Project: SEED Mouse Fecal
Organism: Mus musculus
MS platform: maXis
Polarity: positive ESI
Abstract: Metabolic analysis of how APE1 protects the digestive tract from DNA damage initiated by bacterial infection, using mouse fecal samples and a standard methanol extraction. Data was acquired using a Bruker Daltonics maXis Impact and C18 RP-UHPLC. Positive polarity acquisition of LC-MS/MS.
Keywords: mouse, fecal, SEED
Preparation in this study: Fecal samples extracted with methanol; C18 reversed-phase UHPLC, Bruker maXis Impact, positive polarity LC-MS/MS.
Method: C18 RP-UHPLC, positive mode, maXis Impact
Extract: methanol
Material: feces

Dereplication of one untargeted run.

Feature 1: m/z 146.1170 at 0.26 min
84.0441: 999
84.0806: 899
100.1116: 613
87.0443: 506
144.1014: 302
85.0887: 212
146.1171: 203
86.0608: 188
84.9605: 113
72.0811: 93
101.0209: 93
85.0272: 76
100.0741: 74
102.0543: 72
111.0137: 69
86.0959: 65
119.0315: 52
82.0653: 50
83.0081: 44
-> Ion formula C7H16NO2+; adduct and structure open. Confidence 1.00.
Fragment ions: 72.0811: C4H10N+ (loss of C3H6O2); 82.0653: C5H8N+ (loss of C2H8O2); 84.0441: C4H6NO+ (loss of C3H10O); 84.0806: C5H10N+ (loss of C2H6O2); 86.0608: C4H8NO+ (loss of C3H8O); 86.0959: C5H12N+ (loss of C2H4O2); 87.0443: C4H7O2+ (loss of C3H9N); 100.0741: C5H10NO+ (loss of C2H6O); 100.1116: C6H14N+ (loss of CH2O2); 102.0543: C4H8NO2+ (loss of C3H8); 146.1171: C7H16NO2+ precursor

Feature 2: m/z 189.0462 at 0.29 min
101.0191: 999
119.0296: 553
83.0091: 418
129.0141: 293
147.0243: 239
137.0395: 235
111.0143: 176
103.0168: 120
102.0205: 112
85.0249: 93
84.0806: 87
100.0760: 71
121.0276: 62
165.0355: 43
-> No confident match or formula.

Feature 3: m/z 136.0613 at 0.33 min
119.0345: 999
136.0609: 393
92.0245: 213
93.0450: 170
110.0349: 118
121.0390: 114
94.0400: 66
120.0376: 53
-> Tentative: Adenine (C5H5N5, [M+H]+), Nc1ncnc2[nH]cnc12, or a close isomer.
Fragment ions: 92.0245: C4H2N3+ (loss of CH4N2); 94.0400: C4H4N3+ (loss of CH2N2); 119.0345: C5H3N4+ (loss of NH3); 136.0609: C5H6N5+ precursor

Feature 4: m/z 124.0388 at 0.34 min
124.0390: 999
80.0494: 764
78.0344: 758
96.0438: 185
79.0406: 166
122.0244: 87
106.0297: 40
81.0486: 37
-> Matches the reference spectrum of nicotinic acid. Formula C6H5NO2, ion [M+H]+, structure O=C(O)c1cccnc1. Stereochemistry is not determined.
Fragment ions: 78.0344: C5H4N+ (loss of CH2O2); 80.0494: C5H6N+ (loss of CO2); 96.0438: C5H6NO+ (loss of CO); 106.0297: C6H4NO+ (loss of H2O); 124.0390: C6H6NO2+ precursor

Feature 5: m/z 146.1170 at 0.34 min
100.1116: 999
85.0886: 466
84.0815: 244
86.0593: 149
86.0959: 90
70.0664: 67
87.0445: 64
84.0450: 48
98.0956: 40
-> Ion formula C7H16NO2+; adduct and structure open. Confidence 1.00.
Fragment ions: 70.0664: C4H8N+ (loss of C3H8O2); 84.0450: C4H6NO+ (loss of C3H10O); 84.0815: C5H10N+ (loss of C2H6O2); 86.0593: C4H8NO+ (loss of C3H8O); 86.0959: C5H12N+ (loss of C2H4O2); 87.0445: C4H7O2+ (loss of C3H9N); 98.0956: C6H12N+ (loss of CH4O2); 100.1116: C6H14N+ (loss of CH2O2)

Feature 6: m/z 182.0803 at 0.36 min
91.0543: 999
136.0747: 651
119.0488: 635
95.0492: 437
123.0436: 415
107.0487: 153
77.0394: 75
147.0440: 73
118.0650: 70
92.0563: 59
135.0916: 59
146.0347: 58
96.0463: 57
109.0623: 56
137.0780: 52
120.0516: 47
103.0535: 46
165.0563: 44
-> Neutral formula C9H11NO3 ([M+H]+); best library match Tyrosine, SMILES NC(Cc1ccc(O)cc1)C(=O)O.
Fragment ions: 77.0394: C6H5+ phenyl; 91.0543: C7H7+ benzyl/tropylium; 95.0492: C6H7O+ (loss of C3H5NO2); 103.0535: C8H7+ (loss of CH5NO3); 107.0487: C7H7O+ hydroxybenzyl; 118.0650: C8H8N+ (loss of CH2O2 + H2O); 119.0488: C8H7O+ (loss of CH5NO2); 123.0436: C7H7O2+ (loss of C2H5NO); 136.0747: C8H10NO+ tyrosine immonium; 147.0440: C9H7O2+ (loss of H2O + NH3)

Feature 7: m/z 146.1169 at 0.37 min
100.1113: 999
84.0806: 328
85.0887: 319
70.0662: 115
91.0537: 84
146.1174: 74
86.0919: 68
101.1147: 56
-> Ion formula C7H16NO2+; adduct and structure open. Confidence 1.00.
Fragment ions: 70.0662: C4H8N+ (loss of C3H8O2); 84.0806: C5H10N+ (loss of C2H6O2); 100.1113: C6H14N+ (loss of CH2O2); 146.1174: C7H16NO2+ precursor

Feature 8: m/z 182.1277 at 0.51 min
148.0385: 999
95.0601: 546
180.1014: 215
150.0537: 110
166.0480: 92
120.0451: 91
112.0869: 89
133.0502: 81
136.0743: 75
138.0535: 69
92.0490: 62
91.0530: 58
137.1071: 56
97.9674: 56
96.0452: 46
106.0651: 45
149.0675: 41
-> Unknown.

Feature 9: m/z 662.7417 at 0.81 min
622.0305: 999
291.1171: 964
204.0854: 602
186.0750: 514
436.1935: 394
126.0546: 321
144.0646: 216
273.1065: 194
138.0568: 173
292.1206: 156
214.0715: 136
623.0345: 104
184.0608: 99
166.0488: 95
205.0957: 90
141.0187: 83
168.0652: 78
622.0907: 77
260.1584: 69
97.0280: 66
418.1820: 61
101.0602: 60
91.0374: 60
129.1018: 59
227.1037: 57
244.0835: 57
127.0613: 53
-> Unknown.

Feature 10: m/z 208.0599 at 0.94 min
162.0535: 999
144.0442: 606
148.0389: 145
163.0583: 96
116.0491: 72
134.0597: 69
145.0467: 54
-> C10H10NO4+; most likely C10H9NO4 as [M+H]+. No structure assigned. Confidence 0.98.
Fragment ions: 116.0491: C8H6N+ (loss of C2H4O4); 134.0597: C8H8NO+ (loss of C2H2O3); 144.0442: C9H6NO+ (loss of CH2O2 + H2O); 148.0389: C8H6NO2+ (loss of C2H4O2); 162.0535: C9H8NO2+ (loss of CH2O2)
Candidates for C10H9NO4 [M+H]+, with the chance of each: 2-(7-hydroxy-2-oxo-1,3-dihydroindol-3-yl)acetic acid, O=C(O)CC1C(=O)Nc2c(O)cccc21 (0.14); 2-(6-hydroxy-2-oxo-1,3-dihydroindol-3-yl)acetic acid, O=C(O)CC1C(=O)Nc2cc(O)ccc21 (0.05); 2-(5-hydroxy-2-oxo-1,3-dihydroindol-3-yl)acetic acid, O=C(O)CC1C(=O)Nc2ccc(O)cc21 (in silico) (0.03); other (0.78)

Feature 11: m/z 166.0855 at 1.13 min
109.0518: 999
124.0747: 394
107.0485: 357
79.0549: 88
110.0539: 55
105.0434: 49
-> C9H12NO2+; most likely C9H11NO2 as [M+H]+. No structure assigned. Confidence 0.98.
Fragment ions: 79.0549: C6H7+ (loss of C3H5NO2); 107.0485: C7H7O+ (loss of C2H5NO); 124.0747: C7H10NO+ (loss of C2H2O)
Candidates for C9H11NO2 [M+H]+, with the chance of each: N-(4-hydroxy-2-methylphenyl)acetamide, CC(=O)Nc1ccc(O)cc1C (0.21); other (0.79)

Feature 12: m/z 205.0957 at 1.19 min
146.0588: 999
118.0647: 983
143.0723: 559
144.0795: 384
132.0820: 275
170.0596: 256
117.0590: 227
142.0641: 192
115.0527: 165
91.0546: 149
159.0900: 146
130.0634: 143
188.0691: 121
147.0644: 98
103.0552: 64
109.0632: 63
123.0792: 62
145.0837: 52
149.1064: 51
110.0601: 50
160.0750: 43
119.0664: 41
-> C11H12N2O2, seen as [M+H]+. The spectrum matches Tryptophan, NC(Cc1c[nH]c2ccccc12)C(=O)O (MSI level 2).
Fragment ions: 91.0546: C7H7+; 115.0527: C9H7+ (loss of C2H6N2O2); 118.0647: C8H8N+ (loss of C3H5NO2); 132.0820: C9H10N+ (loss of C2H3NO2); 142.0641: C10H8N+ (loss of CH5NO2); 144.0795: C10H10N+ (loss of CH3NO2); 146.0588: C9H8NO+ (loss of C2H5NO); 159.0900: C10H11N2+ tryptophan immonium; 170.0596: C11H8NO+ (loss of H2O + NH3); 188.0691: C11H10NO2+ (loss of NH3)

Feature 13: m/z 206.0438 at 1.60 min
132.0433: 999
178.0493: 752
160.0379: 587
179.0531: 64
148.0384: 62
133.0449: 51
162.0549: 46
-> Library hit: xanthurenic acid; C10H7NO4; [M+H]+; O=C(O)c1cc(=O)c2cccc(O)c2[nH]1.
Fragment ions: 132.0433: C8H6NO+ (loss of C2H2O3); 160.0379: C9H6NO2+ (loss of CH2O2); 178.0493: C9H8NO3+ (loss of CO)

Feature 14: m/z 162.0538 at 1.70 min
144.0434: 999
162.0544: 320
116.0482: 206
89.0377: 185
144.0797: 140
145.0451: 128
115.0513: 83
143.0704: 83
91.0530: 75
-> C9H8NO2+; most likely C9H7NO2 as [M+H]+. No structure assigned. Confidence 0.98.
Fragment ions: 89.0377: C7H5+ (loss of C2H3NO2); 91.0530: C7H7+ (loss of C2HNO2); 116.0482: C8H6N+ (loss of CH2O2); 144.0434: C9H6NO+ (loss of H2O); 162.0544: C9H8NO2+ precursor
Candidates for C9H7NO2 [M+H]+, with the chance of each: 2,4-Quinolinediol, Oc1cc(O)c2ccccc2n1 (0.14); 2,8-Quinolinediol, O=c1ccc2cccc(O)c2[nH]1 (0.06); quinoline-2,6-diol, Oc1ccc2nc(O)ccc2c1 (0.04); 7-hydroxy-1H-quinolin-2-one, O=c1ccc2ccc(O)cc2[nH]1 (0.04); other (0.72)

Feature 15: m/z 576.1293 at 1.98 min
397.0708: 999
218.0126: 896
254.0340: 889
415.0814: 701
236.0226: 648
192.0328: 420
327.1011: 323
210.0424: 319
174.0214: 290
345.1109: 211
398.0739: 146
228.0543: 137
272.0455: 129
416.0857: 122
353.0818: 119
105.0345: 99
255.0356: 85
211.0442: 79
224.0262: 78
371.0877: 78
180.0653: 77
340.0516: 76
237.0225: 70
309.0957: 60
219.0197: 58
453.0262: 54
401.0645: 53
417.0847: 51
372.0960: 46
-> No annotation.

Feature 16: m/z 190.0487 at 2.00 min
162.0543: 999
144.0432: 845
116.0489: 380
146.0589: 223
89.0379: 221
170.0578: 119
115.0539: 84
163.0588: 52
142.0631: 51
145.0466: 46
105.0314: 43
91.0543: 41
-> C10H7NO3, [M+H]+: Kynurenic acid or an isomer (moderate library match). O=C(O)c1cc(O)c2ccccc2n1 Alternative with the same formula: 1-oxo-1,2-dihydroisoquinoline-3-carboxylic acid (O=C(O)c1cc2ccccc2c(=O)[nH]1).
Fragment ions: 89.0379: C7H5+; 116.0489: C8H6N+ (loss of C2H2O3); 144.0432: C9H6NO+ (loss of CH2O2); 162.0543: C9H8NO2+ (loss of CO)

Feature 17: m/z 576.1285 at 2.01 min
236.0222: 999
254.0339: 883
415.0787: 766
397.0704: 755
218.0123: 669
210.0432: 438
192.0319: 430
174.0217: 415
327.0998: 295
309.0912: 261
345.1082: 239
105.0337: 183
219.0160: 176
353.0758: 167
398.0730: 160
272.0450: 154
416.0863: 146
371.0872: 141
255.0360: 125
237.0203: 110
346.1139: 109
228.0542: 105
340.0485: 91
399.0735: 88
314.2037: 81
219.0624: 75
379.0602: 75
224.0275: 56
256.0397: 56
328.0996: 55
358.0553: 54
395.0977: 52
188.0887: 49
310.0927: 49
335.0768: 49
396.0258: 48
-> Unassigned.

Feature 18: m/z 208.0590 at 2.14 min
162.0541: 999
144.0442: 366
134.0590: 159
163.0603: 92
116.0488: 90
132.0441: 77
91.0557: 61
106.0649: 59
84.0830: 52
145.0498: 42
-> C10H10NO4+; most likely C10H9NO4 as [M+H]+. No structure assigned. Confidence 0.98.
Fragment ions: 91.0557: C7H7+; 106.0649: C7H8N+; 116.0488: C8H6N+ (loss of C2H4O4); 132.0441: C8H6NO+ (loss of C2H4O3); 134.0590: C8H8NO+ (loss of C2H2O3); 144.0442: C9H6NO+ (loss of CH2O2 + H2O); 162.0541: C9H8NO2+ (loss of CH2O2)
Candidates for C10H9NO4 [M+H]+, with the chance of each: 2-(7-hydroxy-2-oxo-1,3-dihydroindol-3-yl)acetic acid, O=C(O)CC1C(=O)Nc2c(O)cccc21 (0.14); 2-(6-hydroxy-2-oxo-1,3-dihydroindol-3-yl)acetic acid, O=C(O)CC1C(=O)Nc2cc(O)ccc21 (0.05); 2-(5-hydroxy-2-oxo-1,3-dihydroindol-3-yl)acetic acid, O=C(O)CC1C(=O)Nc2ccc(O)cc21 (in silico) (0.03); other (0.78)
